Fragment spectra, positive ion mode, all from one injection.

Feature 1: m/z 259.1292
mz=259.1285 int=1.00 label=C11H19N2O5+ (precursor)
mz=175.0712 int=0.41 label=C6H11N2O4+ loss of C5H8O
mz=128.1070 int=0.28 label=C7H14NO+ loss of C4H5NO4
mz=114.0915 int=0.19 label=C6H12NO+ loss of C5H7NO4
mz=70.0651 int=0.16 label=C4H8N+ loss of C7H11NO5
mz=201.0730 int=0.14
mz=88.0394 int=0.09 label=C3H6NO2+ loss of C8H13NO3
mz=72.0807 int=0.08 label=C4H10N+ loss of C7H9NO5
mz=56.0497 int=0.07 label=C3H6N+
mz=116.0707 int=0.07 label=C5H10NO2+ loss of C6H9NO3
mz=113.1075 int=0.06 label=C6H13N2+ loss of C5H6O5
mz=197.1283 int=0.05 label=C10H17N2O2+ loss of CH2O3
mz=157.0969 int=0.04 label=C7H13N2O2+ loss of C4H6O3
mz=158.0682 int=0.04
mz=184.0838 int=0.04
mz=242.1269 int=0.04
mz=102.0554 int=0.03 label=C4H8NO2+ loss of C7H11NO3
mz=146.0445 int=0.03 label=C5H8NO4+ loss of C6H11NO
mz=197.0784 int=0.03
mz=113.0712 int=0.03 label=C5H9N2O+ loss of C6H10O4
mz=58.0653 int=0.03 label=C3H8N+
mz=104.0345 int=0.02 label=C3H6NO3+ loss of C8H13NO2
mz=85.0649 int=0.02 label=C5H9O+ loss of C6H10N2O4
mz=126.0912 int=0.02 label=C7H12NO+ loss of C4H7NO4
mz=129.0662 int=0.02 label=C5H9N2O2+ loss of C6H10O3
mz=155.1182 int=0.02 label=C8H15N2O+ loss of C3H4O4
mz=157.0608 int=0.02 label=C6H9N2O3+ loss of C5H10O2
mz=241.1185 int=0.02 label=C11H17N2O4+ loss of H2O
mz=213.1233 int=0.02 label=C10H17N2O3+ loss of CH2O2
mz=155.0814 int=0.02
mz=74.0600 int=0.02
mz=100.0760 int=0.01
mz=215.1395 int=0.01
mz=118.0503 int=0.01
mz=156.1019 int=0.01
mz=60.0445 int=0.01
Likely formula C11H18N2O5 ([M+H]+, ion C11H19N2O5+). It comes off at 2.6 min.

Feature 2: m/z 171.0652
mz=111.0442 int=1.00 label=C6H7O2+ loss of C2H4O2
mz=153.0546 int=0.29 label=C8H9O3+ loss of H2O
mz=135.0439 int=0.11 label=C8H7O2+ loss of 2 H2O
mz=89.0711 int=0.11
mz=83.0492 int=0.10 label=C5H7O+ loss of C3H4O3
mz=125.0597 int=0.09 label=C7H9O2+ loss of CH2O2
mz=171.0650 int=0.09 label=C8H11O4+ (precursor)
mz=109.0650 int=0.08 label=C7H9O+ loss of CH2O3
mz=148.0184 int=0.06
mz=72.0444 int=0.06
mz=107.0494 int=0.05 label=C7H7O+ loss of CH2O2 + H2O
mz=79.0543 int=0.04 label=C6H7+ loss of C2H4O4
mz=97.0650 int=0.04
mz=97.0079 int=0.04
mz=130.0080 int=0.04
mz=111.0800 int=0.03
mz=81.0700 int=0.02
mz=99.0443 int=0.02
mz=141.0543 int=0.02
mz=153.0903 int=0.02
mz=123.0440 int=0.02
mz=85.0649 int=0.02
Ion formula C8H11O4+; adduct and structure open. It comes off at 2.7 min.

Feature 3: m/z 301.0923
mz=199.0598 int=1.00 label=C9H11O5+ loss of C4H6O3
mz=113.0235 int=0.98 label=C5H5O3+ loss of C8H12O5
mz=119.0492 int=0.91 label=C8H7O+ loss of C5H10O7
mz=69.0335 int=0.69 label=C4H5O+
mz=155.0339 int=0.28 label=C7H7O4+ loss of C6H10O4
mz=97.0652 int=0.28 label=C6H9O+
mz=181.0493 int=0.26 label=C9H9O4+ loss of C4H8O4
mz=103.0394 int=0.24 label=C4H7O3+ loss of C9H10O5
mz=155.0698 int=0.22 label=C8H11O3+ loss of C5H6O5
mz=131.0338 int=0.20 label=C5H7O4+ loss of C8H10O4
mz=137.0594 int=0.16 label=C8H9O2+ loss of C5H8O6
mz=129.0546 int=0.15 label=C6H9O3+ loss of C7H8O5
mz=85.0285 int=0.15 label=C4H5O2+
mz=283.0814 int=0.14 label=C13H15O7+ loss of H2O
mz=115.0752 int=0.13 label=C6H11O2+ loss of C7H6O6
mz=111.0444 int=0.13 label=C6H7O2+ loss of C7H10O6
mz=167.1069 int=0.13 label=C10H15O2+ loss of C3H2O6
mz=153.0546 int=0.12 label=C8H9O3+ loss of C5H8O5
mz=125.0596 int=0.12 label=C7H9O2+ loss of C6H8O6
mz=109.0652 int=0.11 label=C7H9O+ loss of C6H8O7
mz=265.1439 int=0.10
mz=83.0491 int=0.10 label=C5H7O+
mz=137.0232 int=0.10 label=C7H5O3+ loss of C6H12O5
mz=101.0600 int=0.09 label=C5H9O2+
mz=123.0806 int=0.09 label=C8H11O+ loss of C5H6O7
mz=111.0805 int=0.09 label=C7H11O+ loss of C6H6O7
mz=113.0597 int=0.09 label=C6H9O2+ loss of C7H8O6
mz=139.0750 int=0.08 label=C8H11O2+ loss of C5H6O6
mz=241.0714 int=0.08 label=C11H13O6+ loss of C2H4O2
mz=283.1176 int=0.08
mz=89.0600 int=0.07 label=C4H9O2+
mz=187.1116 int=0.07
mz=95.0129 int=0.07 label=C5H3O2+
mz=195.1013 int=0.07 label=C11H15O3+ loss of C2H2O5
mz=99.0442 int=0.06 label=C5H7O2+
mz=137.0958 int=0.06 label=C9H13O+ loss of C4H4O7
Likely formula C13H16O8 ([M+H]+, ion C13H17O8+). It comes off at 3.4 min.

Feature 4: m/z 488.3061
mz=89.0599 int=1.00 label=C4H9O2+
mz=101.0600 int=0.75 label=C5H9O2+
mz=133.0858 int=0.64
mz=130.1590 int=0.34
mz=99.0442 int=0.33 label=C5H7O2+
mz=87.0444 int=0.24 label=C4H7O2+
mz=177.1124 int=0.22 label=C8H17O4+
mz=83.0491 int=0.19 label=C5H7O+
mz=371.2260 int=0.18 label=C16H35O9+ loss of C5H11NO2
mz=103.0393 int=0.15 label=C4H7O3+
mz=99.0807 int=0.13 label=C6H11O+
mz=57.0701 int=0.10 label=C4H9+
mz=143.1062 int=0.08 label=C8H15O2+
mz=471.2443 int=0.07
mz=435.2612 int=0.07 label=C21H39O9+ loss of 2 H2O + NH3
mz=117.0188 int=0.07 label=C4H5O4+
mz=107.0705 int=0.07 label=C4H11O3+
mz=127.0757 int=0.06 label=C7H11O2+
mz=81.0700 int=0.06 label=C6H9+
mz=471.3369 int=0.06
mz=359.2040 int=0.06
mz=73.0286 int=0.05 label=C3H5O2+
mz=74.0964 int=0.05
mz=137.9427 int=0.05
mz=277.2170 int=0.05 label=C18H29O2+
mz=113.0598 int=0.05 label=C6H9O2+
mz=69.9301 int=0.04
Ion formula C21H46NO11+; adduct and structure open. It comes off at 3.5 min.

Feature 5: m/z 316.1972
mz=87.0442 int=1.00 label=C4H7O2+
mz=175.0964 int=0.25
mz=58.0654 int=0.17 label=C3H8N+
mz=263.1490 int=0.11 label=C12H23O6+ loss of 2 H2O + NH3
mz=131.0702 int=0.07 label=C6H11O3+ loss of C6H19NO5
mz=123.1169 int=0.05 label=C9H15+ loss of C3H15NO8
mz=89.0599 int=0.05 label=C4H9O2+
mz=157.0859 int=0.02
mz=73.0285 int=0.02
Ion formula C12H30NO8+; adduct and structure open. Another ion of the same compound would help confirm this. It comes off at 2.8 min.

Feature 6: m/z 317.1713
mz=317.1711 int=1.00 label=C14H25N2O6+ (precursor)
mz=184.1331 int=0.81 label=C10H18NO2+ loss of C4H7NO4
mz=203.1024 int=0.25 label=C8H15N2O4+ loss of C6H10O2
mz=189.0866 int=0.15 label=C7H13N2O4+ loss of C7H12O2
mz=160.0605 int=0.10 label=C6H10NO4+ loss of C8H15NO2
mz=132.0656 int=0.04 label=C5H10NO3+ loss of C9H15NO3
mz=99.0442 int=0.02
mz=56.0496 int=0.02
Likely formula C14H24N2O6 ([M+H]+, ion C14H25N2O6+). It comes off at 2.4 min.

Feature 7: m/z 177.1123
mz=89.0599 int=1.00 label=C4H9O2+ loss of C4H8O2
mz=177.1124 int=0.41 label=C8H17O4+ (precursor)
mz=128.9507 int=0.15
mz=133.0858 int=0.12
mz=146.9614 int=0.11
mz=135.9450 int=0.06
mz=149.0234 int=0.05
mz=153.9558 int=0.05
mz=55.9346 int=0.04
mz=73.0285 int=0.04 label=C3H5O2+ loss of C5H12O2
mz=87.0442 int=0.04
mz=131.0854 int=0.04
mz=107.0704 int=0.03
mz=105.0548 int=0.03
mz=136.0866 int=0.02
mz=125.9608 int=0.02
Ion formula C8H17O4+; adduct and structure open. It comes off at 2.9 min.

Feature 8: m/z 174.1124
mz=174.1124 int=1.00 label=C8H16NO3+ (precursor)
mz=86.0602 int=0.33 label=C4H8NO+ loss of C4H8O2
mz=99.0443 int=0.32 label=C5H7O2+ loss of C3H9NO
mz=128.1070 int=0.25 label=C7H14NO+ loss of CH2O2
mz=132.0655 int=0.25 label=C5H10NO3+ loss of C3H6
mz=58.0653 int=0.23 label=C3H8N+ loss of C5H8O3
mz=70.0652 int=0.21 label=C4H8N+ loss of C4H8O3
mz=72.0807 int=0.04 label=C4H10N+ loss of C4H6O3
mz=133.0646 int=0.03
mz=156.1380 int=0.03
mz=71.0492 int=0.03 label=C4H7O+ loss of C4H9NO2
mz=117.0548 int=0.03 label=C5H9O3+ loss of C3H7N
mz=105.0699 int=0.02
mz=110.0967 int=0.02 label=C7H12N+ loss of CH2O2 + H2O
mz=114.0913 int=0.02 label=C6H12NO+ loss of C2H4O2
mz=128.0707 int=0.01 label=C6H10NO2+ loss of C2H6O
mz=114.0551 int=0.01
mz=81.0335 int=0.01
mz=88.0760 int=0.01
mz=98.0965 int=0.01
mz=87.0443 int=0.01
mz=96.0444 int=0.01
mz=72.0443 int=0.01
mz=156.0644 int=0.01
mz=156.1026 int=0.01
mz=55.0544 int=0.01
mz=138.0911 int=0.01
Likely formula C8H15NO3 ([M+H]+, ion C8H16NO3+). It comes off at 2.2 min.

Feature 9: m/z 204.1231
mz=187.0963 int=1.00 label=C9H15O4+ loss of NH3
mz=123.0805 int=0.76
mz=169.0858 int=0.70 label=C9H13O3+ loss of H2O + NH3
mz=141.0908 int=0.48 label=C8H13O2+ loss of CH5NO2
mz=109.0650 int=0.32
mz=151.0753 int=0.31 label=C9H11O2+ loss of 2 H2O + NH3
mz=81.0700 int=0.14 label=C6H9+ loss of C3H9NO4
mz=95.0857 int=0.14
mz=99.0442 int=0.06 label=C5H7O2+ loss of C4H11NO2
mz=127.0750 int=0.06 label=C7H11O2+ loss of C2H7NO2
mz=105.0699 int=0.04
mz=121.9577 int=0.04
mz=145.0649 int=0.03
mz=79.0543 int=0.03 label=C6H7+ loss of C3H11NO4
mz=99.0806 int=0.03
mz=111.0443 int=0.03 label=C6H7O2+ loss of C3H11NO2
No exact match. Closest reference: gamma-Octanolactone, CCCCC1CCC(=O)O1 ([M+NH4]+ 160.1332), shifted by +43.9898 (+CO2). That gives C9H14O4 ([M+NH4]+). The link is tentative. It comes off at 3.6 min.

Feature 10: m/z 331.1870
mz=331.1867 int=1.00 label=C15H27N2O6+ (precursor)
mz=198.1486 int=0.83 label=C11H20NO2+ loss of C4H7NO4
mz=140.1069 int=0.20 label=C8H14NO+ loss of C7H13NO5
mz=160.0604 int=0.14 label=C6H10NO4+ loss of C9H17NO2
mz=98.9845 int=0.12
mz=313.1758 int=0.08 label=C15H25N2O5+ loss of H2O
mz=132.0656 int=0.07 label=C5H10NO3+ loss of C10H17NO3
mz=203.1025 int=0.03 label=C8H15N2O4+ loss of C7H12O2
mz=273.1451 int=0.03 label=C12H21N2O5+ loss of C3H6O
mz=198.1125 int=0.02
mz=189.0872 int=0.02
Level 4: C15H26N2O6 | [M+H]+. It comes off at 2.2 min.

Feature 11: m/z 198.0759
mz=198.0757 int=1.00 label=C9H12NO4+ (precursor)
mz=152.0705 int=0.88 label=C8H10NO2+ loss of CH2O2
mz=156.0654 int=0.55 label=C7H10NO3+ loss of C2H2O
mz=138.0548 int=0.39 label=C7H8NO2+ loss of C2H4O2
mz=180.0644 int=0.19 label=C9H10NO3+ loss of H2O
mz=110.0603 int=0.15 label=C6H8NO+ loss of C3H4O3
mz=126.9553 int=0.10
mz=58.0653 int=0.08 label=C3H8N+ loss of C6H4O4
mz=144.9660 int=0.07
mz=156.9660 int=0.05
mz=134.0598 int=0.05 label=C8H8NO+ loss of CH2O2 + H2O
mz=133.9498 int=0.04
mz=115.9641 int=0.04
mz=59.0731 int=0.04
mz=151.9607 int=0.03
mz=124.0756 int=0.03
mz=69.0333 int=0.02
mz=174.9749 int=0.02
mz=133.9743 int=0.02
mz=136.0755 int=0.02
Likely formula C9H11NO4 ([M+H]+, ion C9H12NO4+). It comes off at 2.5 min.

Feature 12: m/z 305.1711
mz=203.1023 int=1.00 label=C8H15N2O4+ loss of C5H10O2
mz=305.1707 int=0.24 label=C13H25N2O6+ (precursor)
mz=160.0603 int=0.15 label=C6H10NO4+ loss of C7H15NO2
mz=157.0971 int=0.08 label=C7H13N2O2+ loss of C6H12O4
mz=132.0654 int=0.04 label=C5H10NO3+ loss of C8H15NO3
mz=70.0651 int=0.04 label=C4H8N+
mz=113.1075 int=0.03
Likely formula C13H24N2O6 ([M+H]+, ion C13H25N2O6+). It comes off at 2.4 min.

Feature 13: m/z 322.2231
mz=115.0755 int=1.00 label=C6H11O2+
mz=97.0650 int=0.54 label=C6H9O+
mz=195.1376 int=0.37 label=C12H19O2+ loss of C3H13NO4
mz=130.1590 int=0.26
mz=185.1172 int=0.18
mz=223.1328 int=0.17 label=C13H19O3+ loss of C2H13NO3
mz=101.0599 int=0.15 label=C5H9O2+
mz=241.1440 int=0.14 label=C13H21O4+ loss of C2H11NO2
mz=169.0860 int=0.14 label=C9H13O3+ loss of C6H19NO3
mz=127.0752 int=0.12 label=C7H11O2+ loss of C8H21NO4
mz=287.1116 int=0.11
mz=109.0648 int=0.11 label=C7H9O+
mz=113.0602 int=0.10 label=C6H9O2+
mz=181.0860 int=0.10
mz=322.2249 int=0.09 label=C15H32NO6+ (precursor)
mz=241.1065 int=0.09
mz=199.0963 int=0.08
mz=111.0443 int=0.08 label=C6H7O2+
mz=227.0918 int=0.08
mz=185.0811 int=0.08
mz=167.1066 int=0.08 label=C10H15O2+ loss of C5H17NO4
mz=123.0804 int=0.08 label=C8H11O+ loss of C7H21NO5
mz=157.0863 int=0.07 label=C8H13O3+ loss of C7H19NO3
mz=139.0749 int=0.07 label=C8H11O2+ loss of C7H21NO4
mz=209.0799 int=0.07
mz=74.0963 int=0.07
mz=99.0441 int=0.07 label=C5H7O2+
mz=111.0809 int=0.07 label=C7H11O+
mz=259.1189 int=0.07
mz=155.1065 int=0.07 label=C9H15O2+ loss of C6H17NO4
mz=95.0853 int=0.06 label=C7H11+
mz=177.1273 int=0.06 label=C12H17O+ loss of C3H15NO5
mz=137.0961 int=0.06 label=C9H13O+ loss of C6H19NO5
mz=129.0547 int=0.06 label=C6H9O3+ loss of C9H23NO3
mz=269.0998 int=0.06
mz=281.0992 int=0.05
Ion formula C15H32NO6+; adduct and structure open. It comes off at 3.1 min.

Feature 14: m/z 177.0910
mz=69.0335 int=1.00 label=C4H5O+ loss of C7H8O
mz=177.0907 int=0.86 label=C11H13O2+ (precursor)
mz=149.0960 int=0.50 label=C10H13O+ loss of CO
mz=107.0858 int=0.40 label=C8H11+ loss of C3H2O2
mz=93.0701 int=0.33 label=C7H9+ loss of C4H4O2
mz=121.1012 int=0.27 label=C9H13+ loss of C2O2
mz=131.0853 int=0.17 label=C10H11+ loss of CH2O2
mz=109.1014 int=0.13
mz=79.0543 int=0.13 label=C6H7+ loss of C5H6O2
mz=121.0649 int=0.12 label=C8H9O+ loss of C3H4O
mz=136.0868 int=0.11
mz=135.0803 int=0.10 label=C9H11O+ loss of C2H2O
mz=67.0543 int=0.09 label=C5H7+ loss of C6H6O2
mz=159.1168 int=0.09
mz=91.0543 int=0.06 label=C7H7+ loss of C4H6O2
mz=105.0699 int=0.06 label=C8H9+ loss of C3H4O2
mz=119.0856 int=0.05 label=C9H11+ loss of C2H2O2
mz=107.0494 int=0.05 label=C7H7O+ loss of C4H6O
mz=55.0181 int=0.03
mz=55.0545 int=0.03
mz=95.0493 int=0.03
mz=159.0806 int=0.03
mz=128.9508 int=0.03
mz=149.0237 int=0.03
mz=135.1165 int=0.02
mz=81.0698 int=0.02
mz=146.9611 int=0.02
Ion formula C11H13O2+; adduct and structure open. It comes off at 3.7 min.

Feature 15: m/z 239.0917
mz=193.0856 int=1.00 label=C11H13O3+ loss of CH2O2
mz=121.0648 int=0.97 label=C8H9O+ loss of C4H6O4
mz=195.1012 int=0.94 label=C11H15O3+ loss of CO2
mz=239.0914 int=0.63 label=C12H15O5+ (precursor)
mz=149.0960 int=0.45 label=C10H13O+ loss of C2H2O4
mz=153.0546 int=0.14 label=C8H9O3+ loss of C4H6O2
mz=177.0908 int=0.08 label=C11H13O2+ loss of CH2O3
mz=175.0753 int=0.06 label=C11H11O2+ loss of CH2O2 + H2O
mz=179.0700 int=0.05 label=C10H11O3+ loss of C2H4O2
mz=69.0334 int=0.04 label=C4H5O+ loss of C8H10O4
mz=135.0438 int=0.04
mz=159.0803 int=0.04
mz=121.1008 int=0.03
mz=135.0803 int=0.02
mz=109.0650 int=0.02
mz=121.0288 int=0.02
mz=221.0809 int=0.02
mz=131.0853 int=0.02
Ion formula C12H15O5+; adduct and structure open. It comes off at 3.4 min.

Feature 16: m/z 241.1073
mz=183.0650 int=1.00 label=C9H11O4+ loss of C3H6O
mz=123.0441 int=0.48 label=C7H7O2+ loss of C5H10O3
mz=223.0967 int=0.41 label=C12H15O4+ loss of H2O
mz=196.1048 int=0.34
mz=141.0545 int=0.33 label=C7H9O3+ loss of C5H8O2
mz=97.0650 int=0.31 label=C6H9O+ loss of C6H8O4
mz=135.0804 int=0.24 label=C9H11O+ loss of C3H6O4
mz=241.1061 int=0.22 label=C12H17O5+ (precursor)
mz=195.1013 int=0.17 label=C11H15O3+ loss of CH2O2
mz=181.0857 int=0.13 label=C10H13O3+ loss of C2H4O2
mz=177.1271 int=0.13
mz=113.0599 int=0.12 label=C6H9O2+ loss of C6H8O3
mz=137.0960 int=0.12 label=C9H13O+ loss of C3H4O4
mz=223.1314 int=0.12
mz=195.1376 int=0.11
mz=159.1169 int=0.11
mz=183.1001 int=0.10
mz=205.1223 int=0.09
mz=163.0753 int=0.09 label=C10H11O2+ loss of C2H6O3
mz=95.0857 int=0.08 label=C7H11+ loss of C5H6O5
mz=111.0806 int=0.07 label=C7H11O+ loss of C5H6O4
mz=123.0805 int=0.07 label=C8H11O+ loss of C4H6O4
mz=139.0754 int=0.07 label=C8H11O2+ loss of C4H6O3
mz=107.0858 int=0.07 label=C8H11+ loss of C4H6O5
mz=93.0701 int=0.07 label=C7H9+ loss of C5H8O5
mz=119.0856 int=0.07 label=C9H11+ loss of C3H6O5
mz=149.0960 int=0.06 label=C10H13O+ loss of C2H4O4
mz=121.1012 int=0.06 label=C9H13+ loss of C3H4O5
mz=135.1168 int=0.06 label=C10H15+ loss of C2H2O5
mz=111.0443 int=0.06 label=C6H7O2+ loss of C6H10O3
mz=153.0909 int=0.06 label=C9H13O2+ loss of C3H4O3
mz=205.0863 int=0.05 label=C12H13O3+ loss of 2 H2O
mz=139.1115 int=0.05 label=C9H15O+ loss of C3H2O4
mz=177.0912 int=0.05 label=C11H13O2+ loss of CH2O2 + H2O
mz=109.0651 int=0.05 label=C7H9O+ loss of C5H8O4
mz=109.1013 int=0.05 label=C8H13+ loss of C4H4O5
Likely formula C12H16O5 ([M+H]+, ion C12H17O5+). It comes off at 3.7 min.

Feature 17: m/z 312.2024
mz=101.0601 int=1.00 label=C5H9O2+
mz=87.0442 int=0.28 label=C4H7O2+
mz=83.0493 int=0.27 label=C5H7O+
mz=195.1227 int=0.21 label=C8H19O5+ loss of C5H11NO2
mz=89.0600 int=0.17 label=C4H9O2+
mz=277.1660 int=0.10 label=C13H25O6+ loss of H2O + NH3
mz=219.1230 int=0.08 label=C10H19O5+ loss of C3H11NO2
mz=133.0857 int=0.08
mz=259.1537 int=0.07 label=C13H23O5+ loss of 2 H2O + NH3
mz=73.0284 int=0.06 label=C3H5O2+
mz=154.0861 int=0.06 label=C8H12NO2+ loss of C5H18O5
mz=183.1021 int=0.06 label=C10H15O3+ loss of C3H15NO4
mz=131.0698 int=0.05 label=C6H11O3+ loss of C7H19NO4
mz=103.0396 int=0.05 label=C4H7O3+
mz=109.0651 int=0.03
mz=114.0913 int=0.03
mz=113.0595 int=0.03
mz=121.0652 int=0.03
mz=237.1341 int=0.03
mz=62.0530 int=0.02
Likely formula C13H26O7 ([M+NH4]+, ion C13H30NO7+). It comes off at 3.0 min.
Possible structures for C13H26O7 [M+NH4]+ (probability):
0.23 CC(=O)COCCOCCOCCOCCOCCO
0.77 something else

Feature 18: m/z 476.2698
mz=87.0442 int=1.00 label=C4H7O2+
mz=89.0598 int=0.80 label=C4H9O2+
mz=133.0857 int=0.56
mz=459.2434 int=0.28 label=C19H39O12+ loss of NH3
mz=131.0703 int=0.18 label=C6H11O3+
mz=175.0965 int=0.15 label=C8H15O4+
mz=177.1122 int=0.15 label=C8H17O4+
mz=130.1588 int=0.14
mz=103.0394 int=0.10 label=C4H7O3+
mz=177.0758 int=0.10 label=C7H13O5+
mz=395.2242 int=0.09
mz=401.0520 int=0.08
mz=99.0443 int=0.07 label=C5H7O2+
mz=143.8375 int=0.06
mz=354.2198 int=0.06
mz=57.9936 int=0.06
mz=59.0492 int=0.05 label=C3H7O+
mz=54.0242 int=0.05
Likely formula C19H38O12 ([M+NH4]+, ion C19H42NO12+). It comes off at 3.3 min.

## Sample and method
Source given for the study: Cyanobacteria
Acquired on: Q Exactive
Study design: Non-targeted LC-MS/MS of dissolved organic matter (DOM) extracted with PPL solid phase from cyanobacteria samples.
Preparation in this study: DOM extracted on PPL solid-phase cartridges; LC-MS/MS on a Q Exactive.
Material: dissolved organic matter PPL extract
Extract: PPL solid phase extraction
Dataset: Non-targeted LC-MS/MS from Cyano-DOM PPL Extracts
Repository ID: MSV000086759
